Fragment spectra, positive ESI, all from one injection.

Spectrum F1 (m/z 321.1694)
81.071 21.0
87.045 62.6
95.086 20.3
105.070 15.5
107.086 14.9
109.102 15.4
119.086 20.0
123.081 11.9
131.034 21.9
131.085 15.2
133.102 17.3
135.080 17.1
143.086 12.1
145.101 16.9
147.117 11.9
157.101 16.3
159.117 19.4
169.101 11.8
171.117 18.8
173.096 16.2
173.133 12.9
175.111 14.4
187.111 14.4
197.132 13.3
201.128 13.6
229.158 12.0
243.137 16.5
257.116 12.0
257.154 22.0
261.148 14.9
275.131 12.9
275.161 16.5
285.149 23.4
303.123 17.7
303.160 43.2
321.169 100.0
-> Likely formula C18H24O5 ([M+H]+, ion C18H25O5+). Retention 366 s.
Peak assignments: 81.071 = C6H9+ | 87.045 = C4H7O2+ | 95.086 = C7H11+ | 105.070 = C8H9+ | 107.086 = C8H11+ | 109.102 = C8H13+ | 119.086 = C9H11+ | 123.081 = C8H11O+ | 131.034 = C5H7O4+ | 131.085 = C10H11+ | 133.102 = C10H13+ | 135.080 = C9H11O+ | 143.086 = C11H11+ | 145.101 = C11H13+ | 147.117 = C11H15+ | 157.101 = C12H13+ | 159.117 = C12H15+ | 169.101 = C13H13+ | 171.117 = C13H15+ | 173.096 = C12H13O+ | 173.133 = C13H17+ | 175.111 = C12H15O+ | 187.111 = C13H15O+ | 197.132 = C15H17+ | 201.128 = C14H17O+ | 257.154 = C17H21O2+ | 261.148 = C16H21O3+ | 285.149 = C18H21O3+ | 303.160 = C18H23O4+ | 321.169 = precursor

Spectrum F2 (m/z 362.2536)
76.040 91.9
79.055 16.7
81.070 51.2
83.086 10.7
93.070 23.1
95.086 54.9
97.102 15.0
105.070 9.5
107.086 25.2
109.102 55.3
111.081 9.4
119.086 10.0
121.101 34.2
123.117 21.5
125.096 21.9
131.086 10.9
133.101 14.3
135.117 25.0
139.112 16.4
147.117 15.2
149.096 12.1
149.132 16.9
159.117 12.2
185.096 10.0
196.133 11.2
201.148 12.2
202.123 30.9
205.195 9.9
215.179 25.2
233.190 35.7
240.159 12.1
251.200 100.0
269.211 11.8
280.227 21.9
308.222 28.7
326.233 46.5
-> Likely formula C18H35NO6 ([M+H]+, ion C18H36NO6+). Class: Carboxylic acids and derivatives. Retention 368 s.
Peak assignments: 76.040 = C2H6NO2+ | 79.055 = C6H7+ | 81.070 = C6H9+ | 83.086 = C6H11+ | 93.070 = C7H9+ | 95.086 = C7H11+ | 97.102 = C7H13+ | 105.070 = C8H9+ | 107.086 = C8H11+ | 109.102 = C8H13+ | 111.081 = C7H11O+ | 119.086 = C9H11+ | 121.101 = C9H13+ | 123.117 = C9H15+ | 125.096 = C8H13O+ | 131.086 = C10H11+ | 133.101 = C10H13+ | 135.117 = C10H15+ | 139.112 = C9H15O+ | 147.117 = C11H15+ | 149.096 = C10H13O+ | 149.132 = C11H17+ | 159.117 = C12H15+ | 185.096 = C13H13O+ | 196.133 = C11H18NO2+ | 201.148 = C11H21O3+ | 205.195 = C15H25+ | 215.179 = C16H23+ | 233.190 = C16H25O+ | 251.200 = C16H27O2+ | 269.211 = C16H29O3+ | 280.227 = C17H30NO2+ | 308.222 = C18H30NO3+ | 326.233 = C18H32NO4+
Chance of each structure for C18H35NO6 [M+H]+: O=C(O)CNC(=O)CCCCCCCC(O)C(O)CCCCCCO (in silico), p=16% | none of these, p=84%

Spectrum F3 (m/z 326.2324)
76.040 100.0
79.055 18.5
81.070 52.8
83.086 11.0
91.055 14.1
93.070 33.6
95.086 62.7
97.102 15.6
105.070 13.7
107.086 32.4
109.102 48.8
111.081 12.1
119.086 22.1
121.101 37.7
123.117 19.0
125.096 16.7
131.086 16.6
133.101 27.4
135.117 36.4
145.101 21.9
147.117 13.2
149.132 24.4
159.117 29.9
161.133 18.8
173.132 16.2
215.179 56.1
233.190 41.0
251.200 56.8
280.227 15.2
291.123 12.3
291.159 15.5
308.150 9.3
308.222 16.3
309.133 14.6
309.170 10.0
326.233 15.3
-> Composition C18H32NO4+; not identified further. Class: Carboxylic acids and derivatives. May be an in-source fragment of F2. Retention 369 s.
Peak assignments: 76.040 = C2H6NO2+ | 79.055 = C6H7+ | 81.070 = C6H9+ | 83.086 = C6H11+ | 91.055 = C7H7+ | 93.070 = C7H9+ | 95.086 = C7H11+ | 97.102 = C7H13+ | 105.070 = C8H9+ | 107.086 = C8H11+ | 109.102 = C8H13+ | 111.081 = C7H11O+ | 119.086 = C9H11+ | 121.101 = C9H13+ | 123.117 = C9H15+ | 125.096 = C8H13O+ | 131.086 = C10H11+ | 133.101 = C10H13+ | 135.117 = C10H15+ | 145.101 = C11H13+ | 147.117 = C11H15+ | 149.132 = C11H17+ | 159.117 = C12H15+ | 161.133 = C12H17+ | 173.132 = C13H17+ | 215.179 = C16H23+ | 233.190 = C16H25O+ | 251.200 = C16H27O2+ | 280.227 = C17H30NO2+ | 308.222 = C18H30NO3+ | 326.233 = precursor

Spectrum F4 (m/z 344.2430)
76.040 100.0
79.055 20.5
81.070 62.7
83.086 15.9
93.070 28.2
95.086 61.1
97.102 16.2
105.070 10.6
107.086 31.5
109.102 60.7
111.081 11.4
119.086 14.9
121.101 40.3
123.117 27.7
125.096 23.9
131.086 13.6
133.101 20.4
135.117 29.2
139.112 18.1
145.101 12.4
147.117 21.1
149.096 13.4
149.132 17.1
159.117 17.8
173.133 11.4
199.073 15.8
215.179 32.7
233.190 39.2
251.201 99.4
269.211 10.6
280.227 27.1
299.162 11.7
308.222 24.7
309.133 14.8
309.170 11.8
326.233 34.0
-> Likely formula C18H33NO5 ([M+H]+, ion C18H34NO5+). Class: Carboxylic acids and derivatives. Retention 369 s.
Peak assignments: 76.040 = C2H6NO2+ | 79.055 = C6H7+ | 81.070 = C6H9+ | 83.086 = C6H11+ | 93.070 = C7H9+ | 95.086 = C7H11+ | 97.102 = C7H13+ | 105.070 = C8H9+ | 107.086 = C8H11+ | 109.102 = C8H13+ | 111.081 = C7H11O+ | 119.086 = C9H11+ | 121.101 = C9H13+ | 123.117 = C9H15+ | 125.096 = C8H13O+ | 131.086 = C10H11+ | 133.101 = C10H13+ | 135.117 = C10H15+ | 139.112 = C9H15O+ | 145.101 = C11H13+ | 147.117 = C11H15+ | 149.096 = C10H13O+ | 149.132 = C11H17+ | 159.117 = C12H15+ | 173.133 = C13H17+ | 215.179 = C16H23+ | 233.190 = C16H25O+ | 251.201 = C16H27O2+ | 269.211 = C16H29O3+ | 280.227 = C17H30NO2+ | 308.222 = C18H30NO3+ | 326.233 = C18H32NO4+
Chance of each structure for C18H33NO5 [M+H]+: O=C(O)CNC(=O)CCCCCCCCC(=O)CCCCCCO (in silico), p=9% | 16-(carboxymethylamino)-16-oxohexadecanoic acid, O=C(O)CCCCCCCCCCCCCCC(=O)NCC(=O)O (in silico), p=3% | none of these, p=88%

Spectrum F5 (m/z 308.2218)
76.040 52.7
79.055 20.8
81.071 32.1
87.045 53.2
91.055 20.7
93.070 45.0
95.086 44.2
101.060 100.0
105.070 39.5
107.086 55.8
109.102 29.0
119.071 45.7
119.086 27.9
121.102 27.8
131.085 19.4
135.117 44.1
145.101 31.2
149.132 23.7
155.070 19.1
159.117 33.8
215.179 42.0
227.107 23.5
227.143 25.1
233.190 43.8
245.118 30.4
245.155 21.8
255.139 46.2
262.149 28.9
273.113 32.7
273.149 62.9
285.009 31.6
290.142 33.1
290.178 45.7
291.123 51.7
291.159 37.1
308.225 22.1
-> Composition C18H30NO3+; not identified further. Retention 370 s.
Peak assignments: 76.040 = C2H6NO2+ | 79.055 = C6H7+ | 81.071 = C6H9+ | 87.045 = C4H7O2+ | 91.055 = C7H7+ | 93.070 = C7H9+ | 95.086 = C7H11+ | 101.060 = C5H9O2+ | 105.070 = C8H9+ | 107.086 = C8H11+ | 109.102 = C8H13+ | 119.071 = C5H11O3+ | 119.086 = C9H11+ | 121.102 = C9H13+ | 131.085 = C10H11+ | 135.117 = C10H15+ | 145.101 = C11H13+ | 149.132 = C11H17+ | 155.070 = C8H11O3+ | 159.117 = C12H15+ | 227.143 = C16H19O+ | 233.190 = C16H25O+ | 245.155 = C16H21O2+ | 308.225 = precursor

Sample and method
Source given for the study: environmental samples
Mass spectrometer: Q Exactive
Sample metadata: depth (m): 10; method: C18 reverse phase, Q Exactive; material: seawater dissolved organic matter; extract: solid phase extraction (PPL), methanol elution; setting: nearshore
Title: DOM samples from Aruba 2019
Tags: dissolved organic matter
MassIVE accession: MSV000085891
